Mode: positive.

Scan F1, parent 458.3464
89.0609 = 5% | 121.0648 = 10% <C8H9O+> | 133.0858 = 9% | 165.0904 = 10% <C10H13O2+> | 209.1174 = 6% <C12H17O3+> | 247.2045 = 8% <C17H27O+> | 291.2314 = 11% | 315.1794 = 66% <C16H27O6+ (C9H21N lost)> | 441.3192 = 100% <C25H45O6+ (NH3 lost)> | 458.3461 = 87% <C25H48NO6+ (precursor)>
Call: Likely formula C25H44O6 ([M+NH4]+, ion C25H48NO6+). Likely class: Benzene and substituted derivatives. Eluted at 1.4 min.
Possible structures for C25H44O6 [M+NH4]+ (probability): 50% CCCCCCC(C)(C)c1ccc(OCCOCCOCCOCCOCCO)cc1; 6% CCCCCCCCCc1ccc(OCCOCCOCCOCCOCCO)cc1; 4% CCC(C)CCC(CC)c1ccc(OCCOCCOCCOCCOCCO)cc1; 4% CCCCCC(C)(CC)c1ccc(OCCOCCOCCOCCOCCO)cc1; 36% other

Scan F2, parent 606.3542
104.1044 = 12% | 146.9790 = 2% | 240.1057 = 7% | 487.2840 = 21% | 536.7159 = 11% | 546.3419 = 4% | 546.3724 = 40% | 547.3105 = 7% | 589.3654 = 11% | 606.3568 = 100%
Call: Unassigned. Eluted at 2.4 min.

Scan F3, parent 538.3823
104.1077 = 7% <C5H14NO+> | 184.0726 = 22% <C5H15NO4P+> | 283.2617 = 4% <C18H35O2+> | 478.2520 = 6% | 482.1644 = 2% | 497.2598 = 3% | 503.4101 = 3% | 520.3798 = 10% <C27H55NO6P+ (H2O lost)> | 521.4127 = 10% | 538.3852 = 100% <C27H57NO7P+ (precursor)>
Call: LPC 19:0, C27H56NO7P, [M+H]+; lysophosphatidylcholine by its class-specific fragments. Eluted at 2.9 min.

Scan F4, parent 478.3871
88.1133 = 27% | 112.0768 = 2% <C6H10NO+> | 140.0708 = 6% <C7H10NO2+> | 164.0706 = 5% <C9H10NO2+> | 176.0714 = 5% <C10H10NO2+> | 414.3728 = 8% <C28H48NO+ (CH2O2 + H2O lost)> | 424.3529 = 3% | 442.3693 = 17% <C29H48NO2+ (2 H2O lost)> | 460.3778 = 38% <C29H50NO3+ (H2O lost)> | 478.3893 = 100% <C29H52NO4+ (precursor)>
Call: The ion is C29H52NO4+. Likely class: Steroids and steroid derivatives. Eluted at 3.4 min.

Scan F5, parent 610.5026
279.2312 = 14% <C18H31O2+> | 389.3416 = 9% <C26H45O2+> | 403.3560 = 8% <C27H47O2+> | 435.3468 = 13% <C27H47O4+ (C9H21NO2 lost)> | 521.4339 = 4% <C36H57O2+ (H11NO4 lost)> | 539.4441 = 8% <C36H59O3+ (H9NO3 lost)> | 557.4550 = 47% <C36H61O4+ (2 H2O + NH3 lost)> | 575.4659 = 100% <C36H63O5+ (H2O + NH3 lost)> | 593.4739 = 56% | 610.5028 = 18% <C36H68NO6+ (precursor)>
Call: Likely formula C36H64O6 ([M+NH4]+, ion C36H68NO6+). Eluted at 1.9 min.

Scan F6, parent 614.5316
245.2270 = 17% <C18H29+> | 263.2375 = 34% <C18H31O+> | 281.2469 = 100% <C18H33O2+> | 299.2565 = 60% <C18H35O3+> | 317.2682 = 77% <C18H37O4+> | 419.3864 = 11% | 561.4853 = 44% <C36H65O4+ (2 H2O + NH3 lost)> | 579.4949 = 88% | 597.5031 = 59% | 614.5297 = 39% <C36H72NO6+ (precursor)>
Call: The ion is C36H72NO6+. Eluted at 3.1 min.

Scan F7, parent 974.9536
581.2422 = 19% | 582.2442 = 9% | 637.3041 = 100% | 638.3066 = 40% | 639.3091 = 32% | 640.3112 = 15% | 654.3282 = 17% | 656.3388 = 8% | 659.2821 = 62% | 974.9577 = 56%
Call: Unassigned. Eluted at 2.7 min.

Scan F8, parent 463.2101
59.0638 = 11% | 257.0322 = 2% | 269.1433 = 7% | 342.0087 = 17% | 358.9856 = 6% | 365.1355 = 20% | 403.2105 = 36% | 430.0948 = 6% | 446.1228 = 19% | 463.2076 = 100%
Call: No annotation. Eluted at 1.1 min.

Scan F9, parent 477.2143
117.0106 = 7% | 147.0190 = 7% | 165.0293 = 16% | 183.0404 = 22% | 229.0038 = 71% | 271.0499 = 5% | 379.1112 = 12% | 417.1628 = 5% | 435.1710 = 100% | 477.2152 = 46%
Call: No annotation. Eluted at 4.0 min.

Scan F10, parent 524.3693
86.0979 = 4% | 104.1079 = 16% <C5H14NO+> | 125.0001 = 5% <C2H6O4P+> | 184.0732 = 53% <C5H15NO4P+> | 258.1100 = 3% <C8H21NO6P+> | 341.3053 = 7% <C21H41O3+ (C5H14NO4P lost)> | 447.2871 = 3% <C23H44O6P+ (C3H11NO lost)> | 506.3601 = 38% <C26H53NO6P+ (H2O lost)> | 522.6899 = 4% | 524.3694 = 100% <C26H55NO7P+ (precursor)>
Call: lysophosphatidylcholine; LPC 18:0; C26H54NO7P; [M+H]+. Branching and the place of the chain on the backbone are not determined. Eluted at 2.4 min.

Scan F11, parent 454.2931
149.0226 = 2% | 155.0146 = 2% | 257.2479 = 2% | 282.2764 = 9% | 293.1748 = 3% | 313.2729 = 95% <C19H37O3+ (C2H8NO4P lost)> | 393.2435 = 7% | 403.0414 = 2% | 436.2836 = 34% <C21H43NO6P+ (H2O lost)> | 454.2937 = 100% <C21H45NO7P+ (precursor)>
Call: Level 3: LPE 16:0 | C21H44NO7P | [M+H]+. Eluted at 1.7 min.

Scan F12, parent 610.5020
277.2157 = 13% <C18H29O2+> | 279.2327 = 74% <C18H31O2+> | 295.2251 = 9% | 305.2459 = 7% <C20H33O2+> | 403.3558 = 19% <C27H47O2+> | 445.3673 = 7% | 557.4587 = 50% <C36H61O4+ (2 H2O + NH3 lost)> | 575.4669 = 100% <C36H63O5+ (H2O + NH3 lost)> | 593.4784 = 81% <C36H65O6+ (NH3 lost)> | 610.5050 = 28% <C36H68NO6+ (precursor)>
Call: Likely formula C36H64O6 ([M+NH4]+, ion C36H68NO6+). Eluted at 2.2 min.

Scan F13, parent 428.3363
71.0871 = 5% | 89.0611 = 8% | 121.0653 = 24% <C8H9O+> | 133.0870 = 12% | 165.0906 = 16% <C10H13O2+> | 209.1172 = 8% <C12H17O3+> | 271.1558 = 100% <C14H23O5+ (C10H23N lost)> | 305.2481 = 7% | 411.3105 = 98% <C24H43O5+ (NH3 lost)> | 428.3370 = 55% <C24H46NO5+ (precursor)>
Call: Likely formula C24H42O5 ([M+NH4]+, ion C24H46NO5+). Eluted at 1.8 min.

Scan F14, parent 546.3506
86.0966 = 1% | 104.1076 = 2% <C5H14NO+> | 146.9814 = 8% <C2H5NaO4P+> | 285.2842 = 1% | 341.3054 = 16% <C21H41O3+> | 443.2528 = 1% <C21H41NaO6P+ (C5H13NO lost)> | 487.2812 = 53% <C23H45NaO7P+ (C3H9N lost)> | 529.2462 = 1% | 546.3549 = 100% <C26H54NNaO7P+ (precursor)>
Call: LPC 18:0, C26H54NO7P, [M+Na]+ (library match). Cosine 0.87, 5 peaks. Eluted at 2.3 min.

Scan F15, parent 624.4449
141.0173 = 2% | 165.0898 = 44% | 194.0678 = 1% | 341.1281 = 2% | 431.3877 = 100% <C29H51O2+ (C6H11NO6 lost)> | 589.4883 = 1% | 607.4211 = 13% <C35H59O8+ (NH3 lost)> | 624.4459 = 45% <C35H62NO8+ (precursor)>
Call: Likely formula C35H58O8 ([M+NH4]+, ion C35H62NO8+). Eluted at 3.2 min.
Possible structures for C35H58O8 [M+NH4]+ (probability): 23% Cc1c(C)c2c(c(C)c1OC1OC(C(=O)O)C(O)C(O)C1O)CCC(C)(CCCC(C)CCCC(C)CCCC(C)C)O2 (in silico); 77% other

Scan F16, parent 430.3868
98.0965 = 1% <C6H12N+> | 116.1071 = 1% | 156.1382 = 4% <C9H18NO+> | 174.1485 = 16% <C9H20NO2+> | 297.2782 = 16% <C19H37O2+ (C6H15NO2 lost)> | 412.3770 = 2% <C25H50NO3+ (H2O lost)> | 430.3878 = 100% <C25H52NO4+ (precursor)>
Call: Likely formula C25H51NO4 ([M+H]+, ion C25H52NO4+). Eluted at 4.2 min.
Possible structures for C25H51NO4 [M+H]+ (probability): 17% CCCCCCCCCCCCCCCC(=O)OC(C)CN(CC(C)O)CC(C)O (in silico); 83% other

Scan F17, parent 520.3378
86.0981 = 2% | 104.1081 = 10% <C5H14NO+> | 125.0003 = 3% <C2H6O4P+> | 184.0735 = 48% <C5H15NO4P+> | 258.1099 = 1% | 337.2737 = 2% <C21H37O3+ (C5H14NO4P lost)> | 443.2556 = 1% | 502.3283 = 19% <C26H49NO6P+ (H2O lost)> | 518.6727 = 1% | 520.3384 = 100% <C26H51NO7P+ (precursor)>
Call: Fragments are those of a lysophosphatidylcholine. Mass fits LPC 18:2, C26H50NO7P, as [M+H]+. Eluted at 1.3 min.

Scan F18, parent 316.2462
60.0808 = 1% <C3H10N+> | 85.0294 = 26% <C4H5O2+> | 135.0709 = 1% | 155.1410 = 4% | 173.1508 = 2% | 177.1637 = 1% | 257.1759 = 12% <C14H25O4+ (C3H9N lost)> | 281.2408 = 1% | 299.1924 = 2% | 316.2480 = 100% <C17H34NO4+ (precursor)>
Call: Lipid: CAR 10:0 (C17H33NO4, [M+H]+). Eluted at 0.6 min.

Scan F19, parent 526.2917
62.0636 = 1% | 131.0859 = 1% | 311.2384 = 1% | 354.2789 = 3% | 385.2732 = 46% <C25H37O3+ (C2H8NO4P lost)> | 465.2463 = 1% | 467.2744 = 4% | 483.2405 = 1% | 508.2824 = 15% <C27H43NO6P+ (H2O lost)> | 526.2928 = 100% <C27H45NO7P+ (precursor)>
Call: Lipid: LPE 22:6 (C27H44NO7P, [M+H]+). Eluted at 1.3 min.

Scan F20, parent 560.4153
89.0602 = 2% | 133.0855 = 5% | 165.0908 = 2% <C10H13O2+> | 177.1111 = 3% | 261.2209 = 5% <C18H29O+> | 305.2468 = 9% <C20H33O2+> | 403.2322 = 11% <C20H35O8+ (C10H23N lost)> | 501.2376 = 6% | 543.3889 = 38% <C30H55O8+ (NH3 lost)> | 560.4139 = 100% <C30H58NO8+ (precursor)>
Call: Likely formula C30H54O8 ([M+NH4]+, ion C30H58NO8+). Eluted at 1.7 min.
Possible structures for C30H54O8 [M+NH4]+ (probability): 11% CCCCCCCCCCc1ccc(OCCOCCOCCOCCOCCOCCOCCO)cc1 (in silico); 4% CCCCCCCC(C)(C)c1ccc(OCCOCCOCCOCCOCCOCCOCCO)cc1 (in silico); 85% other

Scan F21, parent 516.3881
89.0607 = 3% | 121.0656 = 4% <C8H9O+> | 133.0859 = 6% | 165.0907 = 5% <C10H13O2+> | 209.1168 = 3% <C12H17O3+> | 261.2213 = 5% <C18H29O+> | 305.2467 = 11% | 359.2052 = 23% <C18H31O7+ (C10H23N lost)> | 499.3611 = 59% <C28H51O7+ (NH3 lost)> | 516.3879 = 100% <C28H54NO7+ (precursor)>
Call: Likely formula C28H50O7 ([M+NH4]+, ion C28H54NO7+). Eluted at 1.7 min.
Possible structures for C28H50O7 [M+NH4]+ (probability): 20% CCCCCCCCCCc1ccc(OCCOCCOCCOCCOCCOCCO)cc1; 80% other

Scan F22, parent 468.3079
86.0978 = 2% | 104.1075 = 8% <C5H14NO+> | 125.0001 = 3% <C2H6O4P+> | 184.0736 = 31% <C5H15NO4P+> | 227.0867 = 1% | 285.2420 = 1% | 433.3320 = 1% | 450.2962 = 11% <C22H45NO6P+ (H2O lost)> | 451.1748 = 1% | 468.3068 = 100% <C22H47NO7P+ (precursor)>
Call: Lipid: LPC 14:0 (C22H46NO7P, [M+H]+). Eluted at 1.1 min.

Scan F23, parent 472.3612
89.0611 = 7% | 121.0654 = 11% <C8H9O+> | 133.0857 = 12% | 165.0908 = 11% <C10H13O2+> | 209.1160 = 8% | 261.2220 = 7% | 305.2466 = 14% | 315.1805 = 75% <C16H27O6+ (C10H23N lost)> | 455.3364 = 100% <C26H47O6+ (NH3 lost)> | 472.3626 = 87% <C26H50NO6+ (precursor)>
Call: Likely formula C26H46O6 ([M+NH4]+, ion C26H50NO6+). Likely class: Benzene and substituted derivatives. Eluted at 1.8 min.

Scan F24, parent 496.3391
86.0978 = 4% | 104.1083 = 17% | 125.0002 = 5% <C2H6O4P+> | 184.0739 = 60% <C5H15NO4P+> | 258.1108 = 2% | 313.2741 = 6% <C19H37O3+ (C5H14NO4P lost)> | 419.2559 = 2% | 478.3302 = 29% <C24H49NO6P+ (H2O lost)> | 494.7527 = 2% | 496.3392 = 100% <C24H51NO7P+ (precursor)>
Call: lysophosphatidylcholine; LPC 16:0; C24H50NO7P; [M+H]+. Branching and the place of the chain on the backbone are not determined. Eluted at 1.7 min.

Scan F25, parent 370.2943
71.0870 = 7% | 85.1023 = 5% <C6H13+> | 89.0600 = 5% | 121.0649 = 28% <C8H9O+> | 133.0857 = 7% | 157.1008 = 8% <C12H13+> | 165.0904 = 28% <C10H13O2+> | 227.1281 = 100% <C12H19O4+ (C9H21N lost)> | 353.2691 = 15% <C21H37O4+ (NH3 lost)> | 370.2957 = 40% <C21H40NO4+ (precursor)>
Call: Likely formula C21H36O4 ([M+NH4]+, ion C21H40NO4+). Eluted at 1.6 min.
Possible structures for C21H36O4 [M+NH4]+ (probability): 38% CCCCCCC(C)(C)c1ccc(OCCOCCOCCO)cc1; 62% other

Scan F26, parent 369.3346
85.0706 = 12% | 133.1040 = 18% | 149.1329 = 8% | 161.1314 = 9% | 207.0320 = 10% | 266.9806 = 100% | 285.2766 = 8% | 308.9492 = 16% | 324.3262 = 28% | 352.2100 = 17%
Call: Unassigned. Eluted at 4.1 min.

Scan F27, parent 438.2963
239.1477 = 6% | 266.2833 = 34% <C18H36N+ (C3H9O6P lost)> | 284.2941 = 15% <C18H38NO+ (C3H7O5P lost)> | 319.1945 = 8% | 337.2089 = 2% | 364.2633 = 5% | 378.2293 = 4% | 420.2873 = 16% <C21H43NO5P+ (H2O lost)> | 421.3512 = 4% | 438.2972 = 100% <C21H45NO6P+ (precursor)>
Call: Level 3: C21H44NO6P | [M+H]+ | LPE O-16:1 or isomer. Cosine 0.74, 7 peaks. Eluted at 2.0 min.

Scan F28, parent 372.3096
81.0710 = 10% <C6H9+> | 95.0859 = 10% <C7H11+> | 121.1009 = 7% <C9H13+> | 133.1008 = 7% <C10H13+> | 161.1321 = 9% <C12H17+> | 245.2263 = 55% <C18H29+ (C3H13NO4 lost)> | 263.2370 = 100% <C18H31O+ (C3H11NO3 lost)> | 337.2729 = 66% <C21H37O3+ (H2O + NH3 lost)> | 355.2834 = 45% <C21H39O4+ (NH3 lost)> | 372.3109 = 24% <C21H42NO4+ (precursor)>
Call: Lipid MG 18:2 (C21H38O4, [M+NH4]+); chains and positions are not fixed. Eluted at 2.4 min.

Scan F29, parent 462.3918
151.0761 = 11% <C9H11O2+> | 165.0905 = 10% <C10H13O2+> | 166.0867 = 10% <C9H12NO2+> | 177.0902 = 5% <C11H13O2+> | 191.1066 = 5% <C12H15O2+> | 203.1067 = 14% <C13H15O2+> | 427.3584 = 15% <C29H47O2+ (H2O + NH3 lost)> | 444.3830 = 100% <C29H50NO2+ (H2O lost)> | 445.3675 = 7% <C29H49O3+ (NH3 lost)> | 462.3937 = 74% <C29H52NO3+ (precursor)>
Call: Ion formula probably C29H52NO3+. Eluted at 4.2 min.

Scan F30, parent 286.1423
115.0542 = 20% <C9H7+ (C8H13NO3 lost)> | 135.0432 = 16% <C8H7O2+ (C9H13NO lost)> | 143.0486 = 12% <C10H7O+ (C7H13NO2 lost)> | 151.0998 = 1% | 159.0430 = 3% | 171.0437 = 12% <C11H7O2+ (C6H13NO lost)> | 173.0585 = 4% | 201.0543 = 74% <C12H9O3+ (*C(=O)C=CC=Cc1ccc2c(c1)OCO2)> | 215.1065 = 1% | 286.1442 = 100% <C17H20NO3+ (precursor)>
Call: [M+H]+ of Piperine (C17H19NO3); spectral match. O=C(C=CC=Cc1ccc2c(c1)OCO2)N1CCCCC1. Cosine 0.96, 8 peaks. Eluted at 0.7 min.

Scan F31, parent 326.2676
71.0875 = 7% | 85.1028 = 6% | 89.0603 = 6% | 93.0693 = 4% | 121.0650 = 19% <C8H9O+> | 165.0911 = 9% <C10H13O2+ (C9H23NO lost)> | 183.1012 = 100% <C10H15O3+ (C9H21N lost)> | 309.2188 = 4% | 309.2444 = 9% <C19H33O3+ (NH3 lost)> | 326.2711 = 53% <C19H36NO3+ (precursor)>
Call: Likely formula C19H32O3 ([M+NH4]+, ion C19H36NO3+). Eluted at 1.8 min.
Possible structures for C19H32O3 [M+NH4]+ (probability): 13% 2-[2-[4-(2-methyloctan-2-yl)phenoxy]ethoxy]ethanol, CCCCCCC(C)(C)c1ccc(OCCOCCO)cc1; 5% 2-[2-[4-(3,6-dimethylheptan-3-yl)phenoxy]ethoxy]ethanol, CCC(C)(CCC(C)C)c1ccc(OCCOCCO)cc1; 4% 2-[2-(4-nonan-2-ylphenoxy)ethoxy]ethanol, CCCCCCCC(C)c1ccc(OCCOCCO)cc1; 78% other

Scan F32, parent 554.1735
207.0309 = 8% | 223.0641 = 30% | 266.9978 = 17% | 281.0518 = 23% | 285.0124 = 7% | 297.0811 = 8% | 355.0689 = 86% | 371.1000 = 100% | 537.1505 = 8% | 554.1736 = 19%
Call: No annotation. Eluted at 3.1 min.

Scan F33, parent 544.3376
86.0981 = 2% | 104.1082 = 11% | 125.0007 = 3% <C2H6O4P+> | 166.0628 = 1% | 184.0738 = 42% <C5H15NO4P+> | 258.1106 = 1% | 361.2744 = 1% | 526.3288 = 17% <C28H49NO6P+ (H2O lost)> | 542.5976 = 2% | 544.3383 = 100% <C28H51NO7P+ (precursor)>
Call: [M+H]+ of LPC 20:4, C28H50NO7P (rule-based lipid annotation). Double-bond position and branching are not determined. Eluted at 1.3 min.

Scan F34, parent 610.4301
141.0179 = 5% <C6H5O4+> | 151.0758 = 47% <C9H11O2+> | 355.0723 = 11% | 417.3725 = 100% <C28H49O2+ (C6H11NO6 lost)> | 441.3753 = 7% <C30H49O2+ (C4H11NO6 lost)> | 482.3737 = 19% <C32H50O3+•> | 557.3896 = 27% <C30H55NO8+•> | 593.3979 = 3% | 593.4802 = 4% | 610.4299 = 93% <C34H60NO8+ (precursor)>
Call: The ion is C34H60NO8+. Likely class: Prenol lipids. Eluted at 3.1 min.

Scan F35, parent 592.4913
279.2330 = 10% <C18H31O2+> | 291.2343 = 8% | 389.3405 = 9% <C26H45O2+> | 403.3547 = 25% | 475.3758 = 9% <C30H51O4+ (C6H15NO lost)> | 521.4290 = 8% | 539.4465 = 15% <C36H59O3+ (2 H2O + NH3 lost)> | 557.4551 = 100% <C36H61O4+ (H2O + NH3 lost)> | 575.4652 = 55% <C36H63O5+ (NH3 lost)> | 592.4904 = 17% <C36H66NO5+ (precursor)>
Call: Likely formula C36H62O5 ([M+NH4]+, ion C36H66NO5+). Eluted at 2.7 min.

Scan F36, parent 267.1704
57.0792 = 1% | 80.9751 = 3% | 98.9852 = 100% <H4O4P+ (C12H24 lost)> | 155.0456 = 24% | 211.1104 = 26% <C8H20O4P+ (*OP(=O)(OCCCC)OCCCC)> | 267.1720 = 32% <C12H28O4P+ (precursor)>
Call: [M+H]+ of C12H27O4P: Tributyl phosphate, CCCCOP(=O)(OCCCC)OCCCC. Eluted at 1.2 min.
Possible structures for C12H27O4P [M+H]+ (probability): 92% Tributyl phosphate, CCCCOP(=O)(OCCCC)OCCCC; 8% other

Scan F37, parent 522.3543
86.0980 = 3% | 104.1080 = 12% <C5H14NO+> | 125.0000 = 3% <C2H6O4P+> | 184.0735 = 45% <C5H15NO4P+> | 258.1090 = 2% | 339.2894 = 3% <C21H39O3+ (C5H14NO4P lost)> | 445.2699 = 1% | 504.3441 = 19% <C26H51NO6P+ (H2O lost)> | 520.6817 = 2% | 522.3537 = 100% <C26H53NO7P+ (precursor)>
Call: Fragments are those of a lysophosphatidylcholine. Mass fits LPC 18:1, C26H52NO7P, as [M+H]+. Eluted at 1.8 min.

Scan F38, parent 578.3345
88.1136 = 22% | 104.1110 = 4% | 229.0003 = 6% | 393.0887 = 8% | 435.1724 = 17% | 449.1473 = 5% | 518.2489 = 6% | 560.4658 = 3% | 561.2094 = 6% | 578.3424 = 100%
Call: Unknown. Eluted at 2.0 min.

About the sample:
Species: Homo sapiens
Material: plasma
Clinical group: metabolic syndrome
Time: visit 4
Dataset: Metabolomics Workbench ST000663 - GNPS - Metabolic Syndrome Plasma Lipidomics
